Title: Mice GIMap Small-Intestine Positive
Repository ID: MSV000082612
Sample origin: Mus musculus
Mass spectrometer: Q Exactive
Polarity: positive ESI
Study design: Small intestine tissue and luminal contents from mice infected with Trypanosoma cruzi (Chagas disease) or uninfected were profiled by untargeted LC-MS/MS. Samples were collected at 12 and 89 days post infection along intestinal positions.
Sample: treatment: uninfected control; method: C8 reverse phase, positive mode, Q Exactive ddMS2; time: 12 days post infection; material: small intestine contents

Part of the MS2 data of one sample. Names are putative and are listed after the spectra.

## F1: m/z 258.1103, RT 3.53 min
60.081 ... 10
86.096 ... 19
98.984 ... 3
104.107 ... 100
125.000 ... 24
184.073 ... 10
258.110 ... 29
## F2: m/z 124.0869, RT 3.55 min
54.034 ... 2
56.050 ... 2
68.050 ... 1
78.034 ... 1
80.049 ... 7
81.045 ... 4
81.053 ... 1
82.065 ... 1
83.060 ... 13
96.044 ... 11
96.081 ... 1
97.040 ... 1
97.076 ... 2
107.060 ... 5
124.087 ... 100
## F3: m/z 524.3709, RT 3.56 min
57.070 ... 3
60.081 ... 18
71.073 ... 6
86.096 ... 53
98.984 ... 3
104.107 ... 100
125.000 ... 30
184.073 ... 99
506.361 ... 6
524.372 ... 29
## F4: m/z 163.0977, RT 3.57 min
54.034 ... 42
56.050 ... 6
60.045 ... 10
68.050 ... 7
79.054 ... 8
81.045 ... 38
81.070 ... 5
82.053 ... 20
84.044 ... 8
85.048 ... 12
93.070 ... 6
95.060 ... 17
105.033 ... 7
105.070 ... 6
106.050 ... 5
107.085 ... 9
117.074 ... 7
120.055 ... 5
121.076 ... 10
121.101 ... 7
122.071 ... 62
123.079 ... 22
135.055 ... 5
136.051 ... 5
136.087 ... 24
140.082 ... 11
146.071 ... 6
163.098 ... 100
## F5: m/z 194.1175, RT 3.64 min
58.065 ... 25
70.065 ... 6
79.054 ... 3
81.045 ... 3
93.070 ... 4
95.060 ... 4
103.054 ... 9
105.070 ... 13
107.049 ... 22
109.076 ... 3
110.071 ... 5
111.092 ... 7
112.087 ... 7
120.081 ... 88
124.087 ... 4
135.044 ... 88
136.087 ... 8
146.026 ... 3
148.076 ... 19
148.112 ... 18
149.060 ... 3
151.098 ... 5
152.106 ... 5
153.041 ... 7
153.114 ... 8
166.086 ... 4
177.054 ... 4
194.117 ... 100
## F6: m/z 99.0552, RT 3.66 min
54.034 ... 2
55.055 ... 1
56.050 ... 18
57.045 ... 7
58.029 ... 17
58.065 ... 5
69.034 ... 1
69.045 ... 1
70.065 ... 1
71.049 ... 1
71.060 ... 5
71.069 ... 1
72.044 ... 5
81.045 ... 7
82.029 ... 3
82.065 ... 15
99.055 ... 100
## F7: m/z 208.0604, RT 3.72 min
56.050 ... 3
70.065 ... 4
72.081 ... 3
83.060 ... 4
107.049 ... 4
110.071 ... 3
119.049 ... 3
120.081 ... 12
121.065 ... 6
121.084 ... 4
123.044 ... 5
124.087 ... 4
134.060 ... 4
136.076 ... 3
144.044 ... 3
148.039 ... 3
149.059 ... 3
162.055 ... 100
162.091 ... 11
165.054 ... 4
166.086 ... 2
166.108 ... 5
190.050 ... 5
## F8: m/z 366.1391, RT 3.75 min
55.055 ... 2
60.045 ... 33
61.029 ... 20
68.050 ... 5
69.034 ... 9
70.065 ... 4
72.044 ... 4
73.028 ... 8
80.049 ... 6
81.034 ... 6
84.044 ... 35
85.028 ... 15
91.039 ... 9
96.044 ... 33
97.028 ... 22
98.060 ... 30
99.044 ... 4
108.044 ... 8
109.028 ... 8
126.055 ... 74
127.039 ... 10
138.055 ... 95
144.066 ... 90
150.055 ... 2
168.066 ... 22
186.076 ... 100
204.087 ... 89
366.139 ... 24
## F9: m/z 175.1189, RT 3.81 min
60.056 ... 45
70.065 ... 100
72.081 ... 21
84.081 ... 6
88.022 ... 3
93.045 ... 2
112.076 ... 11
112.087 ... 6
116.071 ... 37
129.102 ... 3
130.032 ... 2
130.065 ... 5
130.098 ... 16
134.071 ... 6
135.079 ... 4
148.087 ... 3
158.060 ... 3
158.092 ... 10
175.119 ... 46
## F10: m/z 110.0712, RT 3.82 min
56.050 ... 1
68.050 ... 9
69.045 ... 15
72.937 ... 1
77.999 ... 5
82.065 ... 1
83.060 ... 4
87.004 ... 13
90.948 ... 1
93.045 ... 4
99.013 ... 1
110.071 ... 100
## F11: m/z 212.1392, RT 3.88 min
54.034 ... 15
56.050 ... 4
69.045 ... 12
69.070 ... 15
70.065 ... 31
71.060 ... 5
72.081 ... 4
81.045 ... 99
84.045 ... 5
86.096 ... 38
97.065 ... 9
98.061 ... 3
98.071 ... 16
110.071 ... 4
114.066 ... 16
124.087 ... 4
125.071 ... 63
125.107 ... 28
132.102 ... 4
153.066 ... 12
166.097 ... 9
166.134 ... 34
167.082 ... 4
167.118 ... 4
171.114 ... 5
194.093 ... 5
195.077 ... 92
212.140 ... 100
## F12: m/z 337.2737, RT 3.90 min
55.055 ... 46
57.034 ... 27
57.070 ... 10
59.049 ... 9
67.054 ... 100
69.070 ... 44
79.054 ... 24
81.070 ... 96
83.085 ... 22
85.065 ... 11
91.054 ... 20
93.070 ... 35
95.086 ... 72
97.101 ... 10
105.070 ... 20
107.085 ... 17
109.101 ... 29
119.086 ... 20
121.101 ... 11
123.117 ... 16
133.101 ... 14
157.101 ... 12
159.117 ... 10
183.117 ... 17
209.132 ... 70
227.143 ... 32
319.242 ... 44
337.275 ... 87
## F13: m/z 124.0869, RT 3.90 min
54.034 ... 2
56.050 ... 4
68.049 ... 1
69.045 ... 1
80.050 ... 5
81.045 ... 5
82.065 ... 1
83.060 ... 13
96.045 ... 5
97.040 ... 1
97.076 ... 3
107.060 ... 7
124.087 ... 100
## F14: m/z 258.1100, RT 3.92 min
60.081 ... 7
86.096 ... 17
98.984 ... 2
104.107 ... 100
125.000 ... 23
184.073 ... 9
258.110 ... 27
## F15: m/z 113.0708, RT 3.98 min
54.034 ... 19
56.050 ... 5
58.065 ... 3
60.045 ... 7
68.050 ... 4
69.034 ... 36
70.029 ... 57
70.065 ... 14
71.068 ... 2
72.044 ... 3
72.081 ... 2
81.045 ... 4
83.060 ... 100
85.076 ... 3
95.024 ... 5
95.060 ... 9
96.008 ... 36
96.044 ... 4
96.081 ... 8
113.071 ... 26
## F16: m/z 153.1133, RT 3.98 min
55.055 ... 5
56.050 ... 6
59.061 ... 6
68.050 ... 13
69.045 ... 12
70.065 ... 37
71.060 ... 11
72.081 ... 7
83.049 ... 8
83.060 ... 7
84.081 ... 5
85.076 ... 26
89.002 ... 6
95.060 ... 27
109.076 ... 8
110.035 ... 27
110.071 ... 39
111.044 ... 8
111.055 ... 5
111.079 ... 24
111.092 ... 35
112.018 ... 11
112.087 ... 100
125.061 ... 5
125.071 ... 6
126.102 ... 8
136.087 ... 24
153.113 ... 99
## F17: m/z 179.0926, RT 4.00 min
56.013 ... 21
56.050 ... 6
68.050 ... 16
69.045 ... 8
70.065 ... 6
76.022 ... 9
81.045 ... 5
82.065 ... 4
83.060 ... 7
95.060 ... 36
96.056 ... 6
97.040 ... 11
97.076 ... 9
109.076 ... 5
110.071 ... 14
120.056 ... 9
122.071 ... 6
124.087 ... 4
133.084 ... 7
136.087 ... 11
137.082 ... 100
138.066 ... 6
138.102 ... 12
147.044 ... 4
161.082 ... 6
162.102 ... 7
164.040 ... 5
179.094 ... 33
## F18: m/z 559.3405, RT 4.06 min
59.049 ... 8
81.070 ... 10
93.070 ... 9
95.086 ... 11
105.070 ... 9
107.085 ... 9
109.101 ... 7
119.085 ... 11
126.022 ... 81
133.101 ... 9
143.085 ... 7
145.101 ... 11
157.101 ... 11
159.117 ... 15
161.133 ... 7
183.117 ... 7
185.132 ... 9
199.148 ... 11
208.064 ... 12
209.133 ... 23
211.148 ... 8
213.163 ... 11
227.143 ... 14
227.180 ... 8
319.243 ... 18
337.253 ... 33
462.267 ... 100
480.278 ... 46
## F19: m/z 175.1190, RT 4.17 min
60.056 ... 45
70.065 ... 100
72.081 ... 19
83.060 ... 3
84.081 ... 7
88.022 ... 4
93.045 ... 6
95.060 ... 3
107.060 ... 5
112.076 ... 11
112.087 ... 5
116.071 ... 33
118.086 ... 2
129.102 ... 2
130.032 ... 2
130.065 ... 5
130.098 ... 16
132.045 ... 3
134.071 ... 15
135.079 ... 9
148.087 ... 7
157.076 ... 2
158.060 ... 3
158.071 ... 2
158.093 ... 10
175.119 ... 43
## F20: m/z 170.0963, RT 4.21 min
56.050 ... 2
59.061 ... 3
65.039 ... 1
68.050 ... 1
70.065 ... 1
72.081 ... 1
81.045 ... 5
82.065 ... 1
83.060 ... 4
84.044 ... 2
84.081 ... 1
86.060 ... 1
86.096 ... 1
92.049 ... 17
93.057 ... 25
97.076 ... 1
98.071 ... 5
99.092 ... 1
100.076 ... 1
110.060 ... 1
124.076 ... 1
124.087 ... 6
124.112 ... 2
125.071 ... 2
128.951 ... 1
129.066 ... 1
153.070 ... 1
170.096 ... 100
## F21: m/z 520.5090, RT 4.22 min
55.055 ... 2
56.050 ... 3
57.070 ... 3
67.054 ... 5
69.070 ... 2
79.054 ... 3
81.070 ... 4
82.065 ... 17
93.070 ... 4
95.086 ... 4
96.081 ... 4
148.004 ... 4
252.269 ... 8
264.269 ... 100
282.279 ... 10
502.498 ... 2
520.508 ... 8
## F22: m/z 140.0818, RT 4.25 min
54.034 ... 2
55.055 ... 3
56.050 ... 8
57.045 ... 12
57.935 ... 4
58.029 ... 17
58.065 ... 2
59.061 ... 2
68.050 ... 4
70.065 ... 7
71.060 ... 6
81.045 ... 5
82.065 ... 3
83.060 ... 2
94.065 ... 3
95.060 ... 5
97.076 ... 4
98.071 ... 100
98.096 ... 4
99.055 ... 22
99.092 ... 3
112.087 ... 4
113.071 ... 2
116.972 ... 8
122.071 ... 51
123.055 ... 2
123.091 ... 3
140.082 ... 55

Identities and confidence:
F1 (258.1103): Composition C8H21NO6P+; not identified further. Class: Glycerophospholipids.
Assigned peaks: 258.110 precursor | 184.073 C5H15NO4P+ loss of C3H6O2 | 125.000 C2H6O4P+ | 104.107 C5H14NO+ | 86.096 C5H12N+ | 60.081 C3H10N+
F2 (124.0869): Composition C6H10N3+; not identified further.
Assigned peaks: 124.087 precursor | 107.060 C6H7N2+ loss of NH3 | 97.076 C5H9N2+ loss of HCN | 83.060 C4H7N2+ loss of C2H3N | 82.065 C5H8N+ loss of CH2N2 | 81.045 C4H5N2+ loss of C2H5N | 80.049 C5H6N+ loss of CH4N2 | 78.034 C5H4N+ loss of CH6N2 | 68.050 C4H6N+ loss of C2H4N2 | 56.050 C3H6N+ loss of C3H4N2 | 54.034 C3H4N+ loss of C3H6N2
F3 (524.3709): lysophosphatidylcholine; LPC 18:0; C26H54NO7P; [M+H]+.
Assigned peaks: 524.372 precursor | 506.361 C26H53NO6P+ loss of H2O | 184.073 C5H15NO4P+ | 125.000 C2H6O4P+ | 104.107 C5H14NO+ | 86.096 C5H12N+ | 60.081 C3H10N+
F4 (163.0977): Composition C8H11N4+; not identified further.
Assigned peaks: 163.098 precursor | 146.071 C8H8N3+ loss of NH3 | 136.087 C7H10N3+ loss of HCN | 123.079 C6H9N3+• | 122.071 C6H8N3+ loss of C2H3N | 121.076 C7H9N2+ loss of CH2N2 | 120.055 C6H6N3+ loss of C2H5N | 95.060 C5H7N2+ loss of C3H4N2 | 81.070 C6H9+ loss of C2H2N4 | 81.045 C4H5N2+ loss of C4H6N2 | 79.054 C6H7+ loss of C2H4N4 | 68.050 C4H6N+ loss of C4H5N3 | 56.050 C3H6N+ | 54.034 C3H4N+
F5 (194.1175): Composition C11H16NO2+; not identified further.
Assigned peaks: 194.117 precursor | 166.086 C9H12NO2+ loss of C2H4 | 152.106 C9H14NO+ loss of C2H2O | 148.112 C10H14N+ loss of CH2O2 | 148.076 C9H10NO+ loss of C2H6O | 135.044 C8H7O2+ loss of C3H9N | 120.081 C8H10N+ loss of C3H6O2 | 107.049 C7H7O+ loss of C4H9NO | 105.070 C8H9+ loss of C3H7NO2 | 103.054 C8H7+ loss of C3H9NO2 | 93.070 C7H9+ | 70.065 C4H8N+ | 58.065 C3H8N+
F6 (99.0552): Composition C4H7N2O+; not identified further.
Assigned peaks: 99.055 precursor | 82.029 C4H4NO+ loss of NH3 | 81.045 C4H5N2+ loss of H2O | 72.044 C3H6NO+ loss of HCN | 71.060 C3H7N2+ loss of CO | 58.029 C2H4NO+ loss of C2H3N | 57.045 C2H5N2+ loss of C2H2O | 56.050 C3H6N+ loss of HNCO | 54.034 C3H4N+ loss of CH3NO
F7 (208.0604): Composition C10H10NO4+; not identified further.
Assigned peaks: 190.050 C10H8NO3+ loss of H2O | 162.055 C9H8NO2+ loss of CH2O2 | 134.060 C8H8NO+ loss of C2H2O3 | 123.044 C7H7O2+ loss of C3H3NO2 | 121.065 C8H9O+ loss of C2HNO3 | 120.081 C8H10N+ loss of C2O4
F8 (366.1391): Composition C14H24NO10+; not identified further. Class: Organooxygen compounds.
Assigned peaks: 366.139 precursor | 204.087 C8H14NO5+ | 186.076 C8H12NO4+ | 168.066 C8H10NO3+ | 144.066 C6H10NO3+ | 138.055 C7H8NO2+ | 127.039 C6H7O3+ | 126.055 C6H8NO2+ | 109.028 C6H5O2+ | 108.044 C6H6NO+ | 98.060 C5H8NO+ | 97.028 C5H5O2+ | 96.044 C5H6NO+ | 91.039 C3H7O3+ | 85.028 C4H5O2+ | 84.044 C4H6NO+ | 81.034 C5H5O+ | 80.049 C5H6N+ | 73.028 C3H5O2+ | 70.065 C4H8N+ | 69.034 C4H5O+ | 68.050 C4H6N+ | 61.029 C2H5O2+ | 60.045 C2H6NO+
F9 (175.1189): Putatively Arginine (C6H14N4O2, [M+H]+): N(CCCC(N)C(=O)O)C(=N)N Isomers are not excluded.
Assigned peaks: 175.119 precursor | 158.092 C6H12N3O2+ loss of NH3 | 130.098 C5H12N3O+ loss of CH3NO | 116.071 C5H10NO2+ from *CCCC(N)C(=O)O | 112.087 C5H10N3+ loss of CH5NO2 | 72.081 C4H10N+ | 70.065 C4H8N+
F10 (110.0712): Composition C5H8N3+; not identified further.
Assigned peaks: 110.071 precursor | 93.045 C5H5N2+ loss of NH3 | 83.060 C4H7N2+ loss of HCN | 69.045 C3H5N2+ loss of C2H3N | 68.050 C4H6N+ loss of CH2N2 | 56.050 C3H6N+ loss of C2H2N2
F11 (212.1392): Likely formula C10H17N3O2 ([M+H]+, ion C10H18N3O2+).
Assigned peaks: 212.140 precursor | 171.114 C8H15N2O2+ loss of C2H3N | 167.118 C9H15N2O+ loss of CH3NO | 166.134 C9H16N3+ loss of CH2O2 | 166.097 C8H12N3O+ loss of C2H6O | 153.066 C7H9N2O2+ loss of C3H9N | 125.107 C7H13N2+ loss of C3H5NO2 | 125.071 C6H9N2O+ loss of C4H9NO | 124.087 C6H10N3+ loss of C4H8O2 | 114.066 C4H8N3O+ loss of C6H10O | 110.071 C5H8N3+ | 98.071 C4H8N3+ | 97.065 C6H9O+ | 86.096 C5H12N+ | 84.045 C4H6NO+ | 81.045 C4H5N2+ | 71.060 C3H7N2+ | 70.065 C4H8N+ | 69.070 C5H9+ | 69.045 C3H5N2+ | 54.034 C3H4N+
F12 (337.2737): Composition C21H37O3+; not identified further.
Assigned peaks: 337.275 precursor | 183.117 C14H15+ | 159.117 C12H15+ | 157.101 C12H13+ | 133.101 C10H13+ | 123.117 C9H15+ | 121.101 C9H13+ | 119.086 C9H11+ | 109.101 C8H13+ | 107.085 C8H11+ | 105.070 C8H9+ | 97.101 C7H13+ | 95.086 C7H11+ | 93.070 C7H9+ | 91.054 C7H7+ | 85.065 C5H9O+ | 83.085 C6H11+ | 81.070 C6H9+ | 79.054 C6H7+ | 69.070 C5H9+ | 67.054 C5H7+ | 59.049 C3H7O+ | 57.070 C4H9+ | 57.034 C3H5O+ | 55.055 C4H7+
F13 (124.0869): Level 3: related to the [M+H]+ ion of 5-methylcytosine, Cc1cnc(=O)[nH]c1N, with +CH2 -O (-1.9793 Da). Likely C6H9N3, observed as [M+H]+. The formula is firmer than the structure.
Assigned peaks: 124.087 precursor | 107.060 C6H7N2+ loss of NH3 | 83.060 C4H7N2+ loss of C2H3N | 81.045 C4H5N2+ loss of C2H5N | 80.050 C5H6N+ loss of CH4N2 | 69.045 C3H5N2+ loss of C3H5N | 56.050 C3H6N+ loss of C3H4N2 | 54.034 C3H4N+ loss of C3H6N2
F14 (258.1100): Composition C8H21NO6P+; not identified further.
Assigned peaks: 258.110 precursor | 184.073 C5H15NO4P+ loss of C3H6O2 | 125.000 C2H6O4P+ | 104.107 C5H14NO+ | 86.096 C5H12N+ | 60.081 C3H10N+
F15 (113.0708): Likely formula C5H8N2O ([M+H]+, ion C5H9N2O+).
Possible structures for C5H8N2O [M+H]+ (probability): 13% 2H-pyrimidin-1-ylmethanol, OCN1C=CC=NC1 | 87% other
Assigned peaks: 113.071 precursor | 95.060 C5H7N2+ loss of H2O | 83.060 C4H7N2+ loss of CH2O | 81.045 C4H5N2+ loss of CH4O | 70.065 C4H8N+ loss of HNCO | 70.029 C3H4NO+ loss of C2H5N | 69.034 C4H5O+ loss of CH4N2 | 68.050 C4H6N+ loss of CH3NO | 60.045 C2H6NO+ loss of C3H3N | 56.050 C3H6N+ loss of C2H3NO | 54.034 C3H4N+ loss of C2H5NO
F16 (153.1133): Composition C7H13N4+; not identified further.
Assigned peaks: 153.113 precursor | 136.087 C7H10N3+ loss of NH3 | 126.102 C6H12N3+ loss of HCN | 112.087 C5H10N3+ loss of C2H3N | 111.092 C6H11N2+ loss of CH2N2 | 110.071 C5H8N3+ loss of C2H5N | 109.076 C6H9N2+ loss of CH4N2 | 95.060 C5H7N2+ loss of C2H6N2 | 85.076 C4H9N2+ loss of C3H4N2 | 84.081 C5H10N+ loss of C2H3N3 | 83.060 C4H7N2+ loss of C3H6N2 | 72.081 C4H10N+ loss of C3H3N3 | 71.060 C3H7N2+ loss of C4H6N2 | 70.065 C4H8N+ loss of C3H5N3 | 69.045 C3H5N2+ loss of C4H8N2 | 68.050 C4H6N+ loss of C3H7N3 | 59.061 C2H7N2+ loss of C5H6N2 | 56.050 C3H6N+ loss of C4H7N3 | 55.055 C4H7+ loss of C3H6N4
F17 (179.0926): Composition C8H11N4O+; not identified further.
Assigned peaks: 179.094 precursor | 161.082 C8H9N4+ loss of H2O | 138.066 C6H8N3O+ loss of C2H3N | 137.082 C6H9N4+ loss of C2H2O | 136.087 C7H10N3+ loss of HNCO | 124.087 C6H10N3+ loss of C2HNO | 122.071 C6H8N3+ loss of C2H3NO | 120.056 C6H6N3+ loss of C2H5NO | 110.071 C5H8N3+ loss of C3H3NO | 109.076 C6H9N2+ loss of C2H2N2O | 97.076 C5H9N2+ loss of C3H2N2O | 97.040 C4H5N2O+ loss of C4H6N2 | 96.056 C4H6N3+ loss of C4H5NO | 95.060 C5H7N2+ loss of C3H4N2O | 83.060 C4H7N2+ loss of C4H4N2O | 81.045 C4H5N2+ loss of C4H6N2O | 70.065 C4H8N+ | 69.045 C3H5N2+ | 68.050 C4H6N+ | 56.050 C3H6N+ | 56.013 C2H2NO+
F18 (559.3405): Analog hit: Taurocholic acid | CC(CCC(=O)NCCS(=O)(=O)O)C1CCC2C3C(O)CC4CC(O)CCC4(C)C3CC(O)C12C | [M+NH4]+ | delta +26.0157 | +C2H2. So [M+NH4]+ of C28H47NO7S. Suggests C2H2 more (two carbons and a double bond). The formula is firmer than the structure.
Assigned peaks: 480.278 C26H42NO5S+ loss of C2H9NO2 | 462.267 C26H40NO4S+ loss of C2H11NO3 | 337.253 C16H37N2O3S+ | 227.180 C17H23+ | 227.143 C16H19O+ | 213.163 C16H21+ | 211.148 C16H19+ | 208.064 C7H14NO4S+ | 199.148 C15H19+ | 185.132 C14H17+ | 183.117 C14H15+ | 161.133 C12H17+ | 159.117 C12H15+ | 157.101 C12H13+ | 145.101 C11H13+ | 143.085 C11H11+ | 133.101 C10H13+ | 126.022 C2H8NO3S+ | 119.085 C9H11+ | 109.101 C8H13+ | 107.085 C8H11+ | 105.070 C8H9+ | 95.086 C7H11+ | 93.070 C7H9+ | 81.070 C6H9+
F19 (175.1190): Formula C6H14N4O2, ion [M+H]+. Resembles Arginine (N=C(N)NCCCC(N)C(=O)O) but not peak for peak; possibly an isomer.
Assigned peaks: 175.119 precursor | 158.093 C6H12N3O2+ loss of NH3 | 130.098 C5H12N3O+ loss of CH3NO | 116.071 C5H10NO2+ loss of CH5N3 | 112.087 C5H10N3+ loss of CH5NO2 | 72.081 C4H10N+ | 70.065 C4H8N+
F20 (170.0963): Composition C12H12N+; not identified further.
Assigned peaks: 170.096 precursor | 153.070 C12H9+ loss of NH3 | 93.057 C6H7N+• | 92.049 C6H6N+ loss of C6H6 | 70.065 C4H8N+ | 65.039 C5H5+ | 56.050 C3H6N+
F21 (520.5090): Cer 18:1;O2/16:0, C34H67NO3, [M+H-H2O]+; ceramide by its class-specific fragments.
Assigned peaks: 520.508 precursor | 282.279 C18H36NO+ | 264.269 C18H34N+ | 252.269 C17H34N+ | 82.065 C5H8N+ | 81.070 C6H9+ | 67.054 C5H7+
F22 (140.0818): Composition C6H10N3O+; not identified further.
Assigned peaks: 140.082 precursor | 122.071 C6H8N3+ loss of H2O | 112.087 C5H10N3+ loss of CO | 99.055 C4H7N2O+ loss of C2H3N | 98.071 C4H8N3+ loss of C2H2O | 97.076 C5H9N2+ loss of HNCO | 95.060 C5H7N2+ loss of CH3NO | 81.045 C4H5N2+ loss of C2H5NO | 71.060 C3H7N2+ loss of C3H3NO | 70.065 C4H8N+ loss of C2H2N2O | 58.029 C2H4NO+ loss of C4H6N2 | 57.045 C2H5N2+ loss of C4H5NO | 56.050 C3H6N+ loss of C3H4N2O
